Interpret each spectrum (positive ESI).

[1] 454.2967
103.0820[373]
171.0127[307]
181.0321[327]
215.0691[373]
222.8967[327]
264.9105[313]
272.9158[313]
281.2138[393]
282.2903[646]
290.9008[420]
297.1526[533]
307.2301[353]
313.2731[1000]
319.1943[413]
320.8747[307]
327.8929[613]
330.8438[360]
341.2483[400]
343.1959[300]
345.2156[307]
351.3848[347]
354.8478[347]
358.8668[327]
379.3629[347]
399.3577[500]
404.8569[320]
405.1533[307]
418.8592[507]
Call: Lipid: LPE 16:0 (C21H44NO7P, [M+H]+). It comes off at 373 s.
Annotated peaks: 215.0691 C6H16O6P+; 341.2483 C16H38O5P+

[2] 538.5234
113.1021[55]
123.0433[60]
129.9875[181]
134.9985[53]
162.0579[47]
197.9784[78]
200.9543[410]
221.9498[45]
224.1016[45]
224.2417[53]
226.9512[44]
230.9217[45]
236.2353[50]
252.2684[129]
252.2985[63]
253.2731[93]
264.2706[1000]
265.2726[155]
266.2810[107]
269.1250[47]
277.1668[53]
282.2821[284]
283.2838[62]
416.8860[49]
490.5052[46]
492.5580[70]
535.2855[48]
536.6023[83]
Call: ceramide; Cer 18:1;O2/16:0; C34H67NO3; [M+H]+. It comes off at 663 s.
Annotated peaks: 264.2706 C18H34N+; 282.2821 C18H36NO+

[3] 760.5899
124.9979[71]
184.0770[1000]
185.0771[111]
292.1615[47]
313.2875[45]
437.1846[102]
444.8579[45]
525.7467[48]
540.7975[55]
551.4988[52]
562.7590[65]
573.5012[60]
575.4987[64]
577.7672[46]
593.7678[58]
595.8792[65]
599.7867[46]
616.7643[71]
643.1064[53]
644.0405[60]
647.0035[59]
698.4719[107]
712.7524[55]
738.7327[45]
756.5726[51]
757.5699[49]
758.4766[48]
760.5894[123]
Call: [M+H]+ of PC 34:1, C42H82NO8P. It comes off at 421 s.
Annotated peaks: 184.0770 C12H10NO+; 573.5012 C34H70O4P+; 760.5894 C42H83NO8P+ precursor

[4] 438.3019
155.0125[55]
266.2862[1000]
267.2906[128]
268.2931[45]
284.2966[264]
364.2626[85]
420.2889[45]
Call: Ion C21H45NO6P+, likely [M+H]+ of C21H44NO6P; structure open. Likely class: Glycerophospholipids. It comes off at 382 s.
Annotated peaks: 266.2862 C18H36N+; 284.2966 C18H38NO+; 364.2626 C18H39NO4P+ (loss of C3H6O2); 420.2889 C21H43NO5P+ (loss of H2O)

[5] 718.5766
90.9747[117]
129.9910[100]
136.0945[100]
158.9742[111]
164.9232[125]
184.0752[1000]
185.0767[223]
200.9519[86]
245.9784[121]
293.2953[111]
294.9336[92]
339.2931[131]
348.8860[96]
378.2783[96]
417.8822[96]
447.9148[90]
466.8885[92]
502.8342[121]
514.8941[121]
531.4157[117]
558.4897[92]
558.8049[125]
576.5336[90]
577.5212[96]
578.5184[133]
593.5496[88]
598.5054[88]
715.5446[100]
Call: Lipid: PC O-32:1 (C40H80NO7P, [M+H]+). Sum composition; the individual chains are not resolved. It comes off at 560 s.
Annotated peaks: 184.0752 C5H15NO4P+; 339.2931 C24H37N+•; 378.2783 C19H41NO4P+; 577.5212 C37H69O4+; 578.5184 C36H68NO4+

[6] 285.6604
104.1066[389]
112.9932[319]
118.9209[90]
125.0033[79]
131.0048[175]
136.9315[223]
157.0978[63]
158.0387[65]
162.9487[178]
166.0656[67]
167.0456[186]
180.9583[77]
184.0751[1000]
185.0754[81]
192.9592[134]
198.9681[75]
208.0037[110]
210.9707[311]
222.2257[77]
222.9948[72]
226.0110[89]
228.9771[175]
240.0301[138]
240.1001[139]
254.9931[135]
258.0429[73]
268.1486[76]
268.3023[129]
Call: Unknown. It comes off at 376 s.

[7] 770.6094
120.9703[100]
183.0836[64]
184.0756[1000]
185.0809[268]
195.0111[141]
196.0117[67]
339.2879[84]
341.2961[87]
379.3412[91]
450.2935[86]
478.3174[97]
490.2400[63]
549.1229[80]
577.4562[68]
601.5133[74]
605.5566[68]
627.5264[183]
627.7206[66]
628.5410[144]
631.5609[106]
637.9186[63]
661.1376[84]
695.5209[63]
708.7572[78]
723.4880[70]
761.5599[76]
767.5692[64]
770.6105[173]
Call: Level 3: PC O-36:3 | C44H84NO7P | [M+H]+. It comes off at 457 s.
Annotated peaks: 184.0756 C12H10NO+; 770.6105 C44H85NO7P+ precursor

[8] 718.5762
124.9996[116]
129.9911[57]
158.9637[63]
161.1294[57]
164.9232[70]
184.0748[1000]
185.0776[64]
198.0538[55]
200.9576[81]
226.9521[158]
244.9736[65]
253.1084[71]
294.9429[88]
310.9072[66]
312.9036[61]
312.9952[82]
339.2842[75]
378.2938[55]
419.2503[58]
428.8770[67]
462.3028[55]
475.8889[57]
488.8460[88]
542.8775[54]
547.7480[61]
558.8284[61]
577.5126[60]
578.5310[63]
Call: Level 3: PC O-32:1 | C40H80NO7P | [M+H]+. Sum composition; the individual chains are not resolved. It comes off at 557 s.
Annotated peaks: 124.9996 C2H6O4P+; 184.0748 C5H15NO4P+; 198.0538 C5H13NO5P+; 462.3028 C23H45NO6P+; 578.5310 C33H73NO4P+

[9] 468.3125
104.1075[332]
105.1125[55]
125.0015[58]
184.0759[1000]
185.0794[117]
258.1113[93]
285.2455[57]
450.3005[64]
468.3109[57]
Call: C22H46NO7P, [M+H]+: LPC 14:0 or an isomer (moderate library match). Compound class: lysophosphatidylcholine. It comes off at 344 s.
Annotated peaks: 104.1075 C5H14NO+; 184.0759 C12H10NO+; 258.1113 C8H21NO6P+; 450.3005 C22H45NO6P+ (loss of H2O); 468.3109 C22H47NO7P+ precursor

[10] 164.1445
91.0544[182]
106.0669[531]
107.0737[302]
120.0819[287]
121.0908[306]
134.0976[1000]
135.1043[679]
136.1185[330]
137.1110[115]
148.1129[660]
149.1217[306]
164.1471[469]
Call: Ion C11H18N+, likely [M+H]+ of C11H17N; structure open. It comes off at 525 s.
Annotated peaks: 91.0544 C7H7+ (loss of C4H11N); 107.0737 C7H9N+•; 120.0819 C8H10N+ (loss of C3H8); 134.0976 C9H12N+ (loss of C2H6); 135.1043 C9H13N+•; 148.1129 C10H14N+ (loss of CH4)

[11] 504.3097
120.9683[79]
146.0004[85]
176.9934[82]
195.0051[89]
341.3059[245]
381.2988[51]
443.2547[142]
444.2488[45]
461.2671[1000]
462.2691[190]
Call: [M+Na]+ of C23H48NO7P. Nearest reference: LPE 18:0; the fit is partial. Class: lysophosphatidylethanolamine. It comes off at 404 s.
Annotated peaks: 120.9683 C2H2O4P+; 146.0004 C4H5NO3P+; 176.9934 C3H7NaO5P+; 341.3059 C21H41O3+; 381.2988 C21H42NaO4+; 443.2547 C21H41NaO6P+ (loss of C2H7NO); 461.2671 C21H43NaO7P+ (loss of C2H5N)

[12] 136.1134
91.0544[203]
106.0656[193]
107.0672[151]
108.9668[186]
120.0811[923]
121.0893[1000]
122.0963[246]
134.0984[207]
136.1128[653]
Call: The ion is C9H14N+. Likely class: Pyridines and derivatives. It comes off at 508 s.
Annotated peaks: 91.0544 C7H7+ (loss of C2H7N); 106.0656 C7H8N+ (loss of C2H6); 120.0811 C8H10N+ (loss of CH4); 121.0893 C8H11N+•; 122.0963 C8H12N+ (loss of CH2); 136.1128 C9H14N+ precursor

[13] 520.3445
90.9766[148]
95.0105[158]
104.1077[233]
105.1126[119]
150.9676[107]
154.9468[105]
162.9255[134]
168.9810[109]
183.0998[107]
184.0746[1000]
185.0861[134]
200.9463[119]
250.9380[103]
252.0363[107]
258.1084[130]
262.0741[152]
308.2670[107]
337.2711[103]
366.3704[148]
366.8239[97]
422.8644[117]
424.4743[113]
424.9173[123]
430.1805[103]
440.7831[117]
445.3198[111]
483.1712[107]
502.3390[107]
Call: Level 3: LPC 18:2 | C26H50NO7P | [M+H]+. It comes off at 367 s.
Annotated peaks: 104.1077 C5H14NO+; 184.0746 C5H15NO4P+

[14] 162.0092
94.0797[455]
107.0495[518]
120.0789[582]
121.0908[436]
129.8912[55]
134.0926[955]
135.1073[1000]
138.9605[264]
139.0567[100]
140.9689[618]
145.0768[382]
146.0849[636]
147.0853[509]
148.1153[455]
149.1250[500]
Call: Unassigned. It comes off at 476 s.

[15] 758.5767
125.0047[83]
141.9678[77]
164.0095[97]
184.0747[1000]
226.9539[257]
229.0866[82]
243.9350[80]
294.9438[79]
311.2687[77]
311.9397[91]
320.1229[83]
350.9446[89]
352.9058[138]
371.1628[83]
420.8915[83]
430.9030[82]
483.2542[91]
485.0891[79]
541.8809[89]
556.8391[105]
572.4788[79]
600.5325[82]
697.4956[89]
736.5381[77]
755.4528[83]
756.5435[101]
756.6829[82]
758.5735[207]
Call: [M+H]+ of PC 34:2, C42H80NO8P (rule-based lipid annotation). It comes off at 626 s.
Annotated peaks: 184.0747 C5H15NO4P+; 229.0866 C14H13O3+; 371.1628 C18H28O6P+; 758.5735 C42H81NO8P+ precursor

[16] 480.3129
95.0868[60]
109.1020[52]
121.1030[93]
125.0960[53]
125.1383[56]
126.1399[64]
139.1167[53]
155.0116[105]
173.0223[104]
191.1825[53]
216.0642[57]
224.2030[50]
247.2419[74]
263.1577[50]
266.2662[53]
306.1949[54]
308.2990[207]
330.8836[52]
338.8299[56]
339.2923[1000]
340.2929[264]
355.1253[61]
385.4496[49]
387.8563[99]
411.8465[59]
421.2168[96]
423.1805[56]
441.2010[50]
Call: Level 3: LPE 18:1 | C23H46NO7P | [M+H]+. It comes off at 379 s.
Annotated peaks: 95.0868 C7H11+; 109.1020 C8H13+; 125.0960 C8H13O+; 155.0116 C3H8O5P+; 173.0223 C3H10O6P+; 216.0642 C5H15NO6P+; 224.2030 C14H26NO+; 247.2419 C18H31+; 339.2923 C21H39O3+

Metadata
Organism or sample type: Homo sapiens
MS platform: maXis
Preparation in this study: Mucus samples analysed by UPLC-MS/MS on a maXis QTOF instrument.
Sample metadata: material: lung mucus (sputum)
Project: CF sinusitis samples
Repository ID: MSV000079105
